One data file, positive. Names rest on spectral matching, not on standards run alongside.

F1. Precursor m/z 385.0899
S (over 40%): 149.0229 [C8H5O3+]. M (10 to 40%): 341.0645 [C18H13O7+ (loss of C2H4O)], 385.0909 [C20H17O8+ (precursor)]. W (up to 10%): 115.0572, 193.0490 [C10H9O4+], 359.0753 [C18H15O8+ (loss of C2H2)], 367.1900.
Annotation: Ion formula C20H17O8+; adduct and structure open. May be an in-source fragment. Observed at 688 s.

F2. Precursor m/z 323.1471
S (over 40%): 149.0228 [C8H5O3+], 189.0540 [C11H9O3+], 207.0645 [C11H11O4+], 323.1467 [C17H23O6+ (precursor)]. M (10 to 40%): 163.0385 [C9H7O3+], 283.0803. W (up to 10%): 59.0487, 193.0489, 224.1176, 247.0956 [C14H15O4+ (loss of C3H8O2)].
Annotation: Ion formula C17H23O6+; adduct and structure open. Observed at 701 s.

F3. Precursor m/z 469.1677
S (over 40%): 157.0491 [C7H9O4+], 193.0489 [C10H9O4+], 295.1167 [C15H19O6+]. M (10 to 40%): 99.0072 [C4H3O3+], 149.0228 [C8H5O3+], 189.0540 [C11H9O3+], 207.0645 [C11H11O4+], 255.0854 [C12H15O6+], 407.1321 [C20H23O9+ (loss of C2H6O2)]. W (up to 10%): 233.0802 [C13H13O4+].
Annotation: Ion formula C22H29O11+; adduct and structure open. Observed at 707 s.

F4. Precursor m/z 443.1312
S (over 40%): 149.0229 [C8H5O3+], 341.0646 [C18H13O7+]. M (10 to 40%): 189.0541 [C11H9O3+], 193.0490 [C10H9O4+], 385.0906 [C20H17O8+ (loss of C3H6O)], 443.1313 [C23H23O9+ (precursor)]. W (up to 10%): 171.0435, 233.0802 [C13H13O4+], 359.0753 [C18H15O8+ (loss of C5H8O)], 403.1009.
Annotation: Ion formula probably C23H23O9+. Observed at 712 s.

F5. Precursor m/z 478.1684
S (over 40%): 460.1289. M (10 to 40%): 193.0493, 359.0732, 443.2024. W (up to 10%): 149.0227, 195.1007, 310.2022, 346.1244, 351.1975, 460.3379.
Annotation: No annotation. Observed at 715 s.

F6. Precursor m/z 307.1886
S (over 40%): 175.1112 [C12H15O+]. M (10 to 40%): 107.0487 [C7H7O+], 133.0644 [C9H9O+]. W (up to 10%): 69.0695, 81.0694 [C6H9+], 115.0749, 137.0591, 147.0800, 307.1898 [C18H27O4+ (precursor)].
Annotation: Ion formula C18H27O4+; adduct and structure open. Observed at 716 s.

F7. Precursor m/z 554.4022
S (over 40%): 536.3930 [C31H54NO6+ (loss of H2O)], 554.4035 [C31H56NO7+ (precursor)]. M (10 to 40%): 156.1015 [C8H14NO2+], 312.2161 [C17H30NO4+], 480.3665 [C28H50NO5+ (loss of C3H6O2)], 518.3822 [C31H52NO5+ (loss of 2 H2O)]. W (up to 10%): 284.2213 [C16H30NO3+], 294.2055 [C17H28NO3+], 444.3462 [C28H46NO3+], 462.3568 [C28H48NO4+ (loss of C3H8O3)].
Annotation: Likely formula C31H55NO7 ([M+H]+, ion C31H56NO7+). Observed at 722 s.

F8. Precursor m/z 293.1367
S (over 40%): 253.1063 [C13H17O5+ (loss of C3H4)], 293.1374 [C16H21O5+ (precursor)]. M (10 to 40%): 149.0229 [C8H5O3+], 189.0541 [C11H9O3+]. W (up to 10%): 167.0333 [C8H7O4+], 207.0646 [C11H11O4+ (loss of C5H10O)], 235.0960, 253.0728.
Annotation: Ion formula probably C16H21O5+. Observed at 726 s.

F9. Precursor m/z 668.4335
S (over 40%): 298.2006 [C16H28NO4+], 668.4347 [C36H62NO10+ (precursor)]. M (10 to 40%): 88.0389 [C3H6NO2+], 121.1009 [C9H13+], 155.1063 [C9H15O2+], 175.1478 [C13H19+], 211.1321 [C12H19O3+], 211.1688 [C13H23O2+], 280.1895 [C16H26NO3+], 650.4246 [C36H60NO9+ (loss of H2O)].
Annotation: Ion formula C36H62NO10+; adduct and structure open. Observed at 728 s.

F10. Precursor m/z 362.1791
S (over 40%): 69.0331 [C4H5O+], 155.0699 [C8H11O3+]. M (10 to 40%): 173.0804 [C8H13O4+], 259.1171 [C12H19O6+]. W (up to 10%): 87.0436 [C4H7O2+], 191.0912, 193.0495, 241.1062 [C12H17O5+], 256.2625, 345.1529 [C16H25O8+ (loss of NH3)].
Annotation: Likely formula C16H24O8 ([M+NH4]+, ion C16H28NO8+). Observed at 728 s.
Structure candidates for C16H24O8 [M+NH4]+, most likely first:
CC1CC(=O)OC(C)CC(=O)OC(C)CC(=O)OC(C)CC(=O)O1, p=0.48
CC=CC(=O)OC(C)CC(=O)OC(C)CC(=O)OC(C)CC(=O)O (in silico), p=0.03
none of these, p=0.49

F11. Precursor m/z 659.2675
S (over 40%): 106.0646 [C7H8N+], 225.1015 [C14H13N2O+]. M (10 to 40%): 93.0541 [C3H9O3+], 132.0439 [C8H6NO+], 224.0908 [C11H14NO4+]. W (up to 10%): 75.0436 [C3H7O2+], 150.0545 [C8H8NO2+], 243.1122 [C14H15N2O2+], 325.1164 [C18H17N2O4+], 475.1754 [C28H27O7+].
Annotation: Likely formula C35H38N4O9 ([M+H]+, ion C35H39N4O9+). Observed at 734 s.
Structure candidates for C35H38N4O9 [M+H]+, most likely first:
O=C(Nc1ccc(Cc2ccc(NC(=O)OCC(O)CO)cc2)cc1)Nc1ccc(Cc2ccc(NC(=O)OCC(O)CO)cc2)cc1 (in silico), p=0.20
none of these, p=0.80

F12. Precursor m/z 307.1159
S (over 40%): 249.0750 [C13H13O5+ (loss of C3H6O)], 267.0855 [C13H15O6+ (loss of C3H4)], 307.1166 [C16H19O6+ (precursor)]. M (10 to 40%): 134.0960, 149.0228 [C8H5O3+], 189.0540 [C11H9O3+]. W (up to 10%): 221.0801, 225.0468, 271.1689, 289.1797.
Annotation: Ion formula probably C16H19O6+. Observed at 742 s.

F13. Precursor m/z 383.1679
S (over 40%): 307.1166 [C16H19O6+ (loss of C3H8O2)]. M (10 to 40%): 149.0228 [C8H5O3+], 189.0540 [C11H9O3+], 207.0644 [C11H11O4+], 249.0749 [C13H13O5+], 267.0854 [C13H15O6+]. W (up to 10%): 59.0488, 221.0798, 293.1372, 365.1565.
Annotation: Likely formula C19H26O8 ([M+H]+, ion C19H27O8+). Observed at 742 s.

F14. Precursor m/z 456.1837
S (over 40%): 185.0801 [C9H13O4+], 193.0489 [C10H9O4+], 377.1216 [C19H21O8+ (loss of C2H9NO2)]. M (10 to 40%): 131.0697 [C6H11O3+], 135.0800 [C9H11O+], 149.0228 [C8H5O3+], 210.1117 [C11H16NO3+], 235.0957 [C13H15O4+], 255.0857 [C12H15O6+], 302.1741 [C18H24NO3+].
Annotation: Likely formula C21H26O10 ([M+NH4]+, ion C21H30NO10+). Likely class: Carboxylic acids and derivatives. Observed at 745 s.

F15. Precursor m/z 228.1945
S (over 40%): 95.0851 [C7H11+], 109.1008 [C8H13+], 175.1478 [C13H19+ (loss of 2 H2O + NH3)], 193.1583 [C13H21O+ (loss of H2O + NH3)]. M (10 to 40%): 83.0852 [C6H11+], 97.1008 [C7H13+], 133.1009 [C10H13+ (loss of C3H13NO2)], 151.1478 [C11H19+ (loss of C2H7NO2)], 210.1847 [C13H24NO+ (loss of H2O)], 228.1955 [C13H26NO2+ (precursor)].
Annotation: Ion formula C13H26NO2+; adduct and structure open. Observed at 747 s.

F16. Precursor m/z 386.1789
S (over 40%): 117.0542 [C5H9O3+], 193.0489 [C10H9O4+], 253.1063 [C13H17O5+], 279.1218 [C15H19O5+], 283.0804 [C13H15O7+]. M (10 to 40%): 149.0226 [C8H5O3+], 163.0385 [C9H7O3+]. W (up to 10%): 167.0334 [C8H7O4+], 207.0640 [C11H11O4+], 351.1410.
Annotation: Likely formula C18H24O8 ([M+NH4]+, ion C18H28NO8+). Observed at 757 s.

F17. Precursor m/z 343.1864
S (over 40%): 98.9837 [H4O4P+], 101.0956 [C6H13O+], 143.0100 [C2H8O5P+], 243.0984 [C8H20O6P+]. M (10 to 40%): 55.0538 [C4H7+], 57.0695 [C4H9+], 83.0851 [C6H11+], 124.9994 [C2H6O4P+], 187.0359 [C4H12O6P+], 199.0723 [C6H16O5P+].
Annotation: Likely formula C14H31O7P ([M+H]+, ion C14H32O7P+). Observed at 759 s.
Structure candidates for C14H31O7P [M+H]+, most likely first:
bis(2-butoxyethyl) 2-hydroxyethyl phosphate, CCCCOCCOP(=O)(OCCO)OCCOCCCC, p=0.30
CCCCOCCOCCOP(=O)(O)OCCOCCCC (in silico), p=0.11
none of these, p=0.59

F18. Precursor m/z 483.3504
S (over 40%): 59.0488 [C3H7O+], 117.0906 [C6H13O2+]. M (10 to 40%): 115.0749 [C6H11O2+], 175.1324 [C9H19O3+]. W (up to 10%): 57.0332 [C3H5O+], 99.0799 [C6H11O+], 101.0958 [C6H13O+], 157.1221, 233.1733 [C12H25O4+], 385.2142.
Annotation: Putatively PPG (8) (C24H50O9, [M+H]+): CC(O)COC(C)COC(C)COC(C)COC(C)COC(C)COC(C)COC(C)CO No standard was run, so an isomer is possible. Observed at 761 s.

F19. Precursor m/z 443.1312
S (over 40%): 149.0228 [C8H5O3+], 341.0644 [C18H13O7+]. M (10 to 40%): 189.0540 [C11H9O3+], 193.0489 [C10H9O4+], 385.0904 [C20H17O8+ (loss of C3H6O)], 443.1311 [C23H23O9+ (precursor)]. W (up to 10%): 171.0435, 233.0800 [C13H13O4+], 359.0749, 403.1013.
Annotation: Ion formula probably C23H23O9+. Observed at 769 s.

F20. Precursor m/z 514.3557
S (over 40%): 131.0700 [C6H11O3+]. M (10 to 40%): 59.0488 [C3H7O+], 103.0750 [C5H11O2+]. W (up to 10%): 115.0753, 117.0907 [C6H13O2+], 149.0804, 175.1325, 189.1117, 207.0654.
Annotation: Likely formula C24H48O10 ([M+NH4]+, ion C24H52NO10+). Observed at 770 s.
Structure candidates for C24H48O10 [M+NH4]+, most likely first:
CC(O)COC(C)COC(C)COC(C)COC(C)COC(C)COC(C)COC(C)C(=O)O (in silico), p=0.16
CC(O)COC(C)COC(C)COC(C)C(=O)OC(C)COC(C)COC(C)COC(C)CO, p=0.08
CC(O)COC(C)COC(C)COC(C)COC(C)COC(C)COC(C)COCCC(=O)O, p=0.04
none of these, p=0.72

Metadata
Source given for the study: environmental samples
Acquired on: LTQ Orbitrap Elite
This injection: material: bulk seawater dissolved organic matter; extract: solid phase extraction, PPL 200 mg
Project: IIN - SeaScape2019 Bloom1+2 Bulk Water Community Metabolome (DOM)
